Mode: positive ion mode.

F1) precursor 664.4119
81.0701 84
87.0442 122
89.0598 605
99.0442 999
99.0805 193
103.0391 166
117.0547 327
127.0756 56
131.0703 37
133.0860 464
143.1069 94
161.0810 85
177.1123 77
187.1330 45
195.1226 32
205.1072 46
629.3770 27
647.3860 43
C29H62NO15+; most likely C29H58O15 as [M+NH4]+. No structure assigned. RT 349 s.
Peak assignments: 81.0701 C6H9+; 87.0442 C4H7O2+; 89.0598 C4H9O2+; 99.0442 C5H7O2+; 99.0805 C6H11O+; 103.0391 C4H7O3+; 117.0547 C5H9O3+; 127.0756 C7H11O2+; 143.1069 C8H15O2+; 161.0810 C7H13O4+; 177.1123 C8H17O4+; 187.1330 C10H19O3+; 205.1072 C9H17O5+; 647.3860 C29H59O15+ (loss of NH3)

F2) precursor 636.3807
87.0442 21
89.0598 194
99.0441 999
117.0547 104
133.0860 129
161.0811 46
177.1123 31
C27H58NO15+; most likely C27H54O15 as [M+NH4]+. No structure assigned. Likely class: Carboxylic acids and derivatives. RT 295 s.
Peak assignments: 89.0598 C4H9O2+; 99.0441 C5H7O2+; 117.0547 C5H9O3+; 161.0811 C7H13O4+
Possible structures for C27H54O15 [M+NH4]+ (probability): O=C(O)CCOCCOCCOCCOCCOCCOCCOCCOCCOCCOCCOCCOCCO, p=0.30; O=C(CCOCCOCCOCCOCCOCCOCCO)OCCOCCOCCOCCOCCOCCO (in silico), p=0.04; O=C(CCOCCOCCOCCOCCOCCOCCOCCOCCOCCOCCOCCO)OCCO (in silico), p=0.03; other, p=0.63

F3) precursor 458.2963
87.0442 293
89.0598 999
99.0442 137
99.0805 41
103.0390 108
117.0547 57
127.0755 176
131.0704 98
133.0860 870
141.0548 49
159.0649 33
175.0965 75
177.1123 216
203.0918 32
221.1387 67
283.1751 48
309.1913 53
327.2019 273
C20H44NO10+; most likely C20H40O10 as [M+NH4]+. No structure assigned. RT 306 s.
Peak assignments: 87.0442 C4H7O2+; 89.0598 C4H9O2+; 99.0442 C5H7O2+; 99.0805 C6H11O+; 103.0390 C4H7O3+; 117.0547 C5H9O3+; 127.0755 C7H11O2+; 131.0704 C6H11O3+; 141.0548 C7H9O3+; 175.0965 C8H15O4+; 177.1123 C8H17O4+; 221.1387 C10H21O5+; 283.1751 C12H27O7+; 309.1913 C14H29O7+; 327.2019 C14H31O8+

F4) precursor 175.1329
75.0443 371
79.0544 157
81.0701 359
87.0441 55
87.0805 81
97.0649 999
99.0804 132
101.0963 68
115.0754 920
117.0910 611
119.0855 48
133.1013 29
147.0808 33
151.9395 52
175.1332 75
The ion is C9H19O3+. RT 274 s.
Peak assignments: 75.0443 C3H7O2+; 79.0544 C6H7+ (loss of C3H12O3); 81.0701 C6H9+ (loss of C3H10O3); 87.0441 C4H7O2+ (loss of C5H12O); 87.0805 C5H11O+ (loss of C4H8O2); 97.0649 C6H9O+ (loss of C3H10O2); 99.0804 C6H11O+ (loss of C3H8O2); 101.0963 C6H13O+ (loss of C3H6O2); 115.0754 C6H11O2+ (loss of C3H8O); 117.0910 C6H13O2+ (loss of C3H6O); 175.1332 C9H19O3+ (precursor)

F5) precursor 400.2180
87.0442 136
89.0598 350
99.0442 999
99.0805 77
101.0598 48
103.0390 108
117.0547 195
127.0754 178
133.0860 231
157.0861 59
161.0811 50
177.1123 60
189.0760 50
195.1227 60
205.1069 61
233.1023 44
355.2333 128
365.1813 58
C16H34NO10+; most likely C16H30O10 as [M+NH4]+. No structure assigned. RT 267 s.
Peak assignments: 87.0442 C4H7O2+; 89.0598 C4H9O2+; 99.0442 C5H7O2+; 99.0805 C6H11O+; 101.0598 C5H9O2+; 103.0390 C4H7O3+; 117.0547 C5H9O3+; 127.0754 C7H11O2+; 157.0861 C8H13O3+; 161.0811 C7H13O4+; 177.1123 C8H17O4+; 189.0760 C8H13O5+; 195.1227 C8H19O5+; 205.1069 C9H17O5+; 365.1813 C16H29O9+ (loss of H2O + NH3)
Possible structures for C16H30O10 [M+NH4]+ (probability): O=C(O)CCOCCOCCOCCOCCOCCOCCC(=O)O, p=0.14; other, p=0.86

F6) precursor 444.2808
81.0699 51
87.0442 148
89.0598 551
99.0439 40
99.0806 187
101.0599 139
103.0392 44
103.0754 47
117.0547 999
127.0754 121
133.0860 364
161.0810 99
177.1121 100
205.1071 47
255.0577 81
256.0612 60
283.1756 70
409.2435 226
C19H42NO10+; most likely C19H38O10 as [M+NH4]+. No structure assigned. RT 323 s.
Peak assignments: 81.0699 C6H9+; 87.0442 C4H7O2+; 89.0598 C4H9O2+; 99.0806 C6H11O+; 101.0599 C5H9O2+; 103.0392 C4H7O3+; 103.0754 C5H11O2+; 117.0547 C5H9O3+; 127.0754 C7H11O2+; 161.0810 C7H13O4+; 177.1121 C8H17O4+; 205.1071 C9H17O5+; 283.1756 C12H27O7+; 409.2435 C19H37O9+ (loss of H2O + NH3)

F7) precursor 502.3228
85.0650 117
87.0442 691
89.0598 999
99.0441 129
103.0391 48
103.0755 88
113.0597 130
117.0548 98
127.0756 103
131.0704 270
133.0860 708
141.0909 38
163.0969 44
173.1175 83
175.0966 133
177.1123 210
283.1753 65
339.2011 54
The ion is C22H48NO11+. RT 325 s.
Peak assignments: 85.0650 C5H9O+; 87.0442 C4H7O2+; 89.0598 C4H9O2+; 99.0441 C5H7O2+; 103.0391 C4H7O3+; 103.0755 C5H11O2+; 113.0597 C6H9O2+; 117.0548 C5H9O3+; 127.0756 C7H11O2+; 131.0704 C6H11O3+; 163.0969 C7H15O4+; 173.1175 C9H17O3+; 175.0966 C8H15O4+; 177.1123 C8H17O4+; 283.1753 C12H27O7+; 339.2011 C15H31O8+
Possible structures (probability): NCCOCCOCCOCCOCCOCCOCCOCCOCCOCCOCCO as [M+H]+, p=0.14; C=COCCOCCOCCOCCOCCOCCOCCOCCOCCOCCO as [M+NH4]+, p=0.14; 1,4,7,10,13,16,19,22,25,28,31-undecaoxacyclotritriacontane, C1COCCOCCOCCOCCOCCOCCOCCOCCOCCOCCO1 as [M+NH4]+, p=0.06; CC(C)(C)OC(=O)COCCOCCOCCOCCOCCOCCOCCOCCO as [M+NH4]+, p=0.03; other, p=0.63

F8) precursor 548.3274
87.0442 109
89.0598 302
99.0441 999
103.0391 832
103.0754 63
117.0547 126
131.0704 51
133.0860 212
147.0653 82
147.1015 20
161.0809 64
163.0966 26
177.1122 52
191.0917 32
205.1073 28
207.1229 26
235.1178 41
C23H50NO13+; most likely C23H46O13 as [M+NH4]+. No structure assigned. RT 268 s.
Peak assignments: 87.0442 C4H7O2+; 89.0598 C4H9O2+; 99.0441 C5H7O2+; 103.0391 C4H7O3+; 103.0754 C5H11O2+; 117.0547 C5H9O3+; 131.0704 C6H11O3+; 147.0653 C6H11O4+; 161.0809 C7H13O4+; 177.1122 C8H17O4+; 235.1178 C10H19O6+
Possible structures for C23H46O13 [M+NH4]+ (probability): O=C(O)CCOCCOCCOCCOCCOCCOCCOCCOCCOCCOCCO, p=0.13; O=C(CCOCCOCCOCCOCCOCCOCCOCCOCCOCCO)OCCO (in silico), p=0.08; other, p=0.79

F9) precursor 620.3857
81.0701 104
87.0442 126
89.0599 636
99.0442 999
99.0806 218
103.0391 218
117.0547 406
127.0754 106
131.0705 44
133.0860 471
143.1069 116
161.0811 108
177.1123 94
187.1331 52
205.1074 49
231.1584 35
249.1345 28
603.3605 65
C27H58NO14+; most likely C27H54O14 as [M+NH4]+. No structure assigned. RT 342 s.
Peak assignments: 81.0701 C6H9+; 87.0442 C4H7O2+; 89.0599 C4H9O2+; 99.0442 C5H7O2+; 99.0806 C6H11O+; 103.0391 C4H7O3+; 117.0547 C5H9O3+; 127.0754 C7H11O2+; 131.0705 C6H11O3+; 143.1069 C8H15O2+; 161.0811 C7H13O4+; 177.1123 C8H17O4+; 187.1331 C10H19O3+; 205.1074 C9H17O5+; 603.3605 C27H55O14+ (loss of NH3)

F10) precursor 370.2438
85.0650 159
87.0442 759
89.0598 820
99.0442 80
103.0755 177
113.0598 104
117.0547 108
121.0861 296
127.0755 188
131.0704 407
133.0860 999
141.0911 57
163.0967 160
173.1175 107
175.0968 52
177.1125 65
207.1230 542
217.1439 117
C16H36NO8+; most likely C16H32O8 as [M+NH4]+. No structure assigned. RT 290 s.
Peak assignments: 85.0650 C5H9O+; 87.0442 C4H7O2+; 89.0598 C4H9O2+; 99.0442 C5H7O2+; 103.0755 C5H11O2+; 113.0598 C6H9O2+; 117.0547 C5H9O3+; 121.0861 C5H13O3+; 127.0755 C7H11O2+; 131.0704 C6H11O3+; 141.0911 C8H13O2+; 163.0967 C7H15O4+; 173.1175 C9H17O3+; 175.0968 C8H15O4+; 177.1125 C8H17O4+; 207.1230 C9H19O5+

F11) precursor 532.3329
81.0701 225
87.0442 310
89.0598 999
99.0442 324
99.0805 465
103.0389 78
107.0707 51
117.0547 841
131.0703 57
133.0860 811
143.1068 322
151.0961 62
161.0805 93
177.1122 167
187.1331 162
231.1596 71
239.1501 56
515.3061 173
C23H50NO12+; most likely C23H46O12 as [M+NH4]+. No structure assigned. RT 359 s.
Peak assignments: 81.0701 C6H9+; 87.0442 C4H7O2+; 89.0598 C4H9O2+; 99.0442 C5H7O2+; 99.0805 C6H11O+; 103.0389 C4H7O3+; 107.0707 C4H11O3+; 117.0547 C5H9O3+; 131.0703 C6H11O3+; 143.1068 C8H15O2+; 151.0961 C6H15O4+; 161.0805 C7H13O4+; 177.1122 C8H17O4+; 187.1331 C10H19O3+; 231.1596 C12H23O4+; 239.1501 C10H23O6+; 515.3061 C23H47O12+ (loss of NH3)

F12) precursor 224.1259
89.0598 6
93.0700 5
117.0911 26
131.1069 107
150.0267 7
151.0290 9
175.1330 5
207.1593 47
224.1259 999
C10H19NNaO3+; most likely C10H19NO3 as [M+Na]+. No structure assigned. Likely class: Fatty Acyls. Another ion of the same compound would help confirm this. RT 336 s.
Peak assignments: 89.0598 C4H9O2+; 93.0700 C7H9+; 117.0911 C6H13O2+; 131.1069 C7H15O2+ (loss of C3H4NNaO); 175.1330 C9H19O3+ (loss of CNNa); 224.1259 C10H19NNaO3+ (precursor)

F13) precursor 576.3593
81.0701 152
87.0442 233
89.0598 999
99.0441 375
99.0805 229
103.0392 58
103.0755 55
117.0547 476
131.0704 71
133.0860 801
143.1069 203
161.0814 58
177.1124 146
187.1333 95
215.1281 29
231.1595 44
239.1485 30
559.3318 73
C25H54NO13+; most likely C25H50O13 as [M+NH4]+. No structure assigned. RT 371 s.
Peak assignments: 81.0701 C6H9+; 87.0442 C4H7O2+; 89.0598 C4H9O2+; 99.0441 C5H7O2+; 99.0805 C6H11O+; 103.0392 C4H7O3+; 103.0755 C5H11O2+; 117.0547 C5H9O3+; 131.0704 C6H11O3+; 143.1069 C8H15O2+; 161.0814 C7H13O4+; 177.1124 C8H17O4+; 187.1333 C10H19O3+; 231.1595 C12H23O4+; 559.3318 C25H51O13+ (loss of NH3)

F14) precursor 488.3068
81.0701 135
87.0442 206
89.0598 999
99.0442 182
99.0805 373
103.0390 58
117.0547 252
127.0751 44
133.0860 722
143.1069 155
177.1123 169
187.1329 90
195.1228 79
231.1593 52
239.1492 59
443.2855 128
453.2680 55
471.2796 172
C21H46NO11+; most likely C21H42O11 as [M+NH4]+. No structure assigned. RT 346 s.
Peak assignments: 81.0701 C6H9+; 87.0442 C4H7O2+; 89.0598 C4H9O2+; 99.0442 C5H7O2+; 99.0805 C6H11O+; 103.0390 C4H7O3+; 117.0547 C5H9O3+; 127.0751 C7H11O2+; 143.1069 C8H15O2+; 177.1123 C8H17O4+; 187.1329 C10H19O3+; 195.1228 C8H19O5+; 231.1593 C12H23O4+; 239.1492 C10H23O6+; 443.2855 C20H43O10+ (loss of CH3NO); 471.2796 C21H43O11+ (loss of NH3)

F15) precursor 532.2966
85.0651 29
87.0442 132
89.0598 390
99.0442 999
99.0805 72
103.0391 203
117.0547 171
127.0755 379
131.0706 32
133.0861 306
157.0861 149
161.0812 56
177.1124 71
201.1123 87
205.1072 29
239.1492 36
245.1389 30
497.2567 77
C22H46NO13+; most likely C22H42O13 as [M+NH4]+. No structure assigned. Likely class: Carboxylic acids and derivatives. RT 305 s.
Peak assignments: 87.0442 C4H7O2+; 89.0598 C4H9O2+; 99.0442 C5H7O2+; 99.0805 C6H11O+; 103.0391 C4H7O3+; 117.0547 C5H9O3+; 127.0755 C7H11O2+; 157.0861 C8H13O3+; 161.0812 C7H13O4+; 177.1124 C8H17O4+; 201.1123 C10H17O4+
Possible structures for C22H42O13 [M+NH4]+ (probability): O=C(O)CCOCCOCCOCCOCCOCCOCCOCCOCCOCCC(=O)O, p=0.38; other, p=0.62

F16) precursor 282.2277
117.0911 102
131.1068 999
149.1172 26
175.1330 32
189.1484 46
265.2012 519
The ion is C13H32NO5+. RT 354 s.
Peak assignments: 117.0911 C6H13O2+; 131.1068 C7H15O2+; 189.1484 C10H21O3+ (loss of C3H11NO2); 265.2012 C13H29O5+ (loss of NH3)

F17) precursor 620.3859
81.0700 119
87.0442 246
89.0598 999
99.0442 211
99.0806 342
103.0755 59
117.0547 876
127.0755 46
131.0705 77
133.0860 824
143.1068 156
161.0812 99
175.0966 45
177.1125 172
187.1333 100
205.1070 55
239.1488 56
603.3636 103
C27H58NO14+; most likely C27H54O14 as [M+NH4]+. No structure assigned. RT 372 s.
Peak assignments: 81.0700 C6H9+; 87.0442 C4H7O2+; 89.0598 C4H9O2+; 99.0442 C5H7O2+; 99.0806 C6H11O+; 103.0755 C5H11O2+; 117.0547 C5H9O3+; 127.0755 C7H11O2+; 131.0705 C6H11O3+; 143.1068 C8H15O2+; 161.0812 C7H13O4+; 175.0966 C8H15O4+; 177.1125 C8H17O4+; 187.1333 C10H19O3+; 205.1070 C9H17O5+; 239.1488 C10H23O6+

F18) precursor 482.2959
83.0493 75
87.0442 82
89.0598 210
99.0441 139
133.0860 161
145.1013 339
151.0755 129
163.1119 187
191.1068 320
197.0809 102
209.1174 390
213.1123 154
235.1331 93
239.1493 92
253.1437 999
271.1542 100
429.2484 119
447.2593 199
C22H44NO10+; most likely C22H40O10 as [M+NH4]+. No structure assigned. RT 330 s.
Peak assignments: 83.0493 C5H7O+; 87.0442 C4H7O2+; 89.0598 C4H9O2+; 99.0441 C5H7O2+; 145.1013 C11H13+; 151.0755 C9H11O2+; 163.1119 C11H15O+; 191.1068 C12H15O2+; 197.0809 C10H13O4+; 209.1174 C12H17O3+; 213.1123 C11H17O4+; 235.1331 C14H19O3+; 239.1493 C10H23O6+; 253.1437 C14H21O4+; 429.2484 C22H37O8+ (loss of 2 H2O + NH3); 447.2593 C22H39O9+ (loss of H2O + NH3)

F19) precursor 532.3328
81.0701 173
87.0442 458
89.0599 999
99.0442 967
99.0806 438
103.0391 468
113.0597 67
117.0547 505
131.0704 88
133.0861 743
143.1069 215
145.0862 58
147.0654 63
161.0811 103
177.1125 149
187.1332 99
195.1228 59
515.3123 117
C23H50NO12+; most likely C23H46O12 as [M+NH4]+. No structure assigned. RT 317 s.
Peak assignments: 81.0701 C6H9+; 87.0442 C4H7O2+; 89.0599 C4H9O2+; 99.0442 C5H7O2+; 99.0806 C6H11O+; 103.0391 C4H7O3+; 113.0597 C6H9O2+; 117.0547 C5H9O3+; 131.0704 C6H11O3+; 143.1069 C8H15O2+; 145.0862 C7H13O3+; 147.0654 C6H11O4+; 161.0811 C7H13O4+; 177.1125 C8H17O4+; 187.1332 C10H19O3+; 195.1228 C8H19O5+

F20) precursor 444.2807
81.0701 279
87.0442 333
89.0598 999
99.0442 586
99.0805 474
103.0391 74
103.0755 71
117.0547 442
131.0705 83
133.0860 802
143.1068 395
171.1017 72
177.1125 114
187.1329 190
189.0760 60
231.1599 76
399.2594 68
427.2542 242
C19H42NO10+; most likely C19H38O10 as [M+NH4]+. No structure assigned. RT 344 s.
Peak assignments: 81.0701 C6H9+; 87.0442 C4H7O2+; 89.0598 C4H9O2+; 99.0442 C5H7O2+; 99.0805 C6H11O+; 103.0391 C4H7O3+; 103.0755 C5H11O2+; 117.0547 C5H9O3+; 131.0705 C6H11O3+; 143.1068 C8H15O2+; 171.1017 C9H15O3+; 177.1125 C8H17O4+; 187.1329 C10H19O3+; 189.0760 C8H13O5+; 231.1599 C12H23O4+; 399.2594 C18H39O9+ (loss of CH3NO); 427.2542 C19H39O10+ (loss of NH3)

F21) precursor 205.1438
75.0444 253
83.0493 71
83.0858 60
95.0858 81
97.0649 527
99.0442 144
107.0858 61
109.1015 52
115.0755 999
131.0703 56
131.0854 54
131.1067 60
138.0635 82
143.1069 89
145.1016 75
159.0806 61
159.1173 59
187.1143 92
C10H21O4+; most likely C10H20O4 as [M+H]+. No structure assigned. RT 288 s.
Peak assignments: 75.0444 C3H7O2+; 83.0493 C5H7O+; 83.0858 C6H11+; 95.0858 C7H11+; 97.0649 C6H9O+; 99.0442 C5H7O2+; 107.0858 C8H11+ (loss of C2H10O4); 109.1015 C8H13+ (loss of C2H8O4); 115.0755 C6H11O2+ (loss of C4H10O2); 131.0703 C6H11O3+ (loss of C4H10O); 131.1067 C7H15O2+ (loss of C3H6O2); 143.1069 C8H15O2+ (loss of C2H6O2)

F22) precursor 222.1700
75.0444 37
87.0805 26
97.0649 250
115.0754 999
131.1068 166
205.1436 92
C10H24NO4+; most likely C10H20O4 as [M+NH4]+. No structure assigned. RT 280 s.
Peak assignments: 97.0649 C6H9O+; 115.0754 C6H11O2+; 131.1068 C7H15O2+ (loss of C3H9NO2); 205.1436 C10H21O4+ (loss of NH3)

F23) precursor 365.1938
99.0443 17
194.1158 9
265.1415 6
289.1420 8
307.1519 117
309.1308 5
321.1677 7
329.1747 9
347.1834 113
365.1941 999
C18H30NaO6+; most likely C18H30O6 as [M+Na]+. No structure assigned. RT 340 s.
Peak assignments: 99.0443 C5H7O2+; 265.1415 C13H22NaO4+; 289.1420 C15H22NaO4+ (loss of C3H8O2); 307.1519 C15H24NaO5+ (loss of C3H6O); 309.1308 C14H22NaO6+ (loss of C4H8); 321.1677 C16H26NaO5+ (loss of C2H4O); 347.1834 C18H28NaO5+ (loss of H2O); 365.1941 C18H30NaO6+ (precursor)
Possible structures for C18H30O6 [M+Na]+ (probability): 2,3-Dinor-TXB2 (LMFA03030003), CCCCCC(O)C=CC1OC(O)CC(O)C1CC=CCC(=O)O, p=0.06; 2,3-Dinor-6-keto-prostaglandin F1 a, CCCCCC(O)C=CC1C(O)CC(O)C1CC(=O)CCC(=O)O, p=0.05; other, p=0.89

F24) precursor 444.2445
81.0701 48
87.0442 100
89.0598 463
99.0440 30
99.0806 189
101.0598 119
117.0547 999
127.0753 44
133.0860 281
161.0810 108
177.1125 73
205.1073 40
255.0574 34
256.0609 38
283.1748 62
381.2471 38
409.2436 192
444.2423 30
C18H38NO11+; most likely C18H34O11 as [M+NH4]+. No structure assigned. Likely class: Carboxylic acids and derivatives. RT 322 s.
Peak assignments: 81.0701 C6H9+; 87.0442 C4H7O2+; 89.0598 C4H9O2+; 99.0806 C6H11O+; 101.0598 C5H9O2+; 117.0547 C5H9O3+; 127.0753 C7H11O2+; 161.0810 C7H13O4+; 177.1125 C8H17O4+; 205.1073 C9H17O5+; 283.1748 C12H27O7+; 444.2423 C18H38NO11+ (precursor)
Possible structures for C18H34O11 [M+NH4]+ (probability): COC(=O)COCCOCCOCCOCCOCCOCCOCC(=O)OC, p=0.49; O=C(O)CCOCCOCCOCCOCCOCCOCCOCCC(=O)O, p=0.15; COC(=O)CCOCCOCCOCCOCCOCCOCCOCC(=O)O, p=0.04; other, p=0.32

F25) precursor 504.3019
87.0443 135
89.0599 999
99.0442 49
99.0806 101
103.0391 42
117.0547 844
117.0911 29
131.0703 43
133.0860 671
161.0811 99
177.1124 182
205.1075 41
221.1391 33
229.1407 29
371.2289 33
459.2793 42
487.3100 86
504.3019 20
C21H46NO12+; most likely C21H42O12 as [M+NH4]+. No structure assigned. Likely class: Carboxylic acids and derivatives. RT 286 s.
Peak assignments: 87.0443 C4H7O2+; 89.0599 C4H9O2+; 99.0442 C5H7O2+; 99.0806 C6H11O+; 103.0391 C4H7O3+; 117.0547 C5H9O3+; 131.0703 C6H11O3+; 161.0811 C7H13O4+; 177.1124 C8H17O4+; 205.1075 C9H17O5+; 459.2793 C20H43O11+ (loss of CH3NO); 504.3019 C21H46NO12+ (precursor)
Possible structures for C21H42O12 [M+NH4]+ (probability): O=C(O)CCOCCOCCOCCOCCOCCOCCOCCOCCOCCO, p=0.14; COC(=O)COCCOCCOCCOCCOCCOCCOCCOCCOCCO, p=0.07; other, p=0.79

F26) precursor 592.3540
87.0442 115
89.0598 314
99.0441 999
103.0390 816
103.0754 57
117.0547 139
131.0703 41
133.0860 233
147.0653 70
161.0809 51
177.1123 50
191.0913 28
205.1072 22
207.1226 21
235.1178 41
C25H54NO14+; most likely C25H50O14 as [M+NH4]+. No structure assigned. Likely class: Carboxylic acids and derivatives. RT 280 s.
Peak assignments: 87.0442 C4H7O2+; 89.0598 C4H9O2+; 99.0441 C5H7O2+; 103.0390 C4H7O3+; 103.0754 C5H11O2+; 117.0547 C5H9O3+; 131.0703 C6H11O3+; 147.0653 C6H11O4+; 161.0809 C7H13O4+; 177.1123 C8H17O4+; 235.1178 C10H19O6+
Possible structures for C25H50O14 [M+NH4]+ (probability): O=C(O)CCOCCOCCOCCOCCOCCOCCOCCOCCOCCOCCOCCO, p=0.09; COC(=O)COCCOCCOCCOCCOCCOCCOCCOCCOCCOCCOCCO, p=0.04; O=C(CCOCCOCCOCCOCCOCCOCCO)OCCOCCOCCOCCOCCO (in silico), p=0.03; other, p=0.84

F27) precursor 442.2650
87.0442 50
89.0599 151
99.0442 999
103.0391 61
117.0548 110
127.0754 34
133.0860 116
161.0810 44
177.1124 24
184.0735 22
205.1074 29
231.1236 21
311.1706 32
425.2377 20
C19H40NO10+; most likely C19H36O10 as [M+NH4]+. No structure assigned. RT 316 s.
Peak assignments: 87.0442 C4H7O2+; 89.0599 C4H9O2+; 99.0442 C5H7O2+; 103.0391 C4H7O3+; 117.0548 C5H9O3+; 161.0810 C7H13O4+
Possible structures for C19H36O10 [M+NH4]+ (probability): C=CC(=O)OCCOCCOCCOCCOCCOCCOCCOCCO, p=0.22; other, p=0.78

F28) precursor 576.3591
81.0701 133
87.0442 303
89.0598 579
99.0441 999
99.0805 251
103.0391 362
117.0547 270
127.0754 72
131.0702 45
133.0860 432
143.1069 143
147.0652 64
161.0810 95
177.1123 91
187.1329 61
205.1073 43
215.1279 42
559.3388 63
C25H54NO13+; most likely C25H50O13 as [M+NH4]+. No structure assigned. RT 328 s.
Peak assignments: 81.0701 C6H9+; 87.0442 C4H7O2+; 89.0598 C4H9O2+; 99.0441 C5H7O2+; 99.0805 C6H11O+; 103.0391 C4H7O3+; 117.0547 C5H9O3+; 127.0754 C7H11O2+; 131.0702 C6H11O3+; 143.1069 C8H15O2+; 147.0652 C6H11O4+; 161.0810 C7H13O4+; 177.1123 C8H17O4+; 187.1329 C10H19O3+; 205.1073 C9H17O5+; 215.1279 C11H19O4+

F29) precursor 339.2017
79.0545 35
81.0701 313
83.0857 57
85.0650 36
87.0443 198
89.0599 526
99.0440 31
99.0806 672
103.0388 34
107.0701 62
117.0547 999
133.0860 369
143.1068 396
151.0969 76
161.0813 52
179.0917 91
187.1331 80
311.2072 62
C15H31O8+; most likely C15H30O8 as [M+H]+. No structure assigned. RT 310 s.
Peak assignments: 81.0701 C6H9+; 83.0857 C6H11+; 87.0443 C4H7O2+; 89.0599 C4H9O2+; 99.0806 C6H11O+; 107.0701 C4H11O3+; 117.0547 C5H9O3+; 143.1068 C8H15O2+; 151.0969 C6H15O4+; 161.0813 C7H13O4+; 179.0917 C7H15O5+; 187.1331 C10H19O3+; 311.2072 C14H31O7+ (loss of CO)

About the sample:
Source given for the study: environmental samples
Acquired on: Q Exactive
Study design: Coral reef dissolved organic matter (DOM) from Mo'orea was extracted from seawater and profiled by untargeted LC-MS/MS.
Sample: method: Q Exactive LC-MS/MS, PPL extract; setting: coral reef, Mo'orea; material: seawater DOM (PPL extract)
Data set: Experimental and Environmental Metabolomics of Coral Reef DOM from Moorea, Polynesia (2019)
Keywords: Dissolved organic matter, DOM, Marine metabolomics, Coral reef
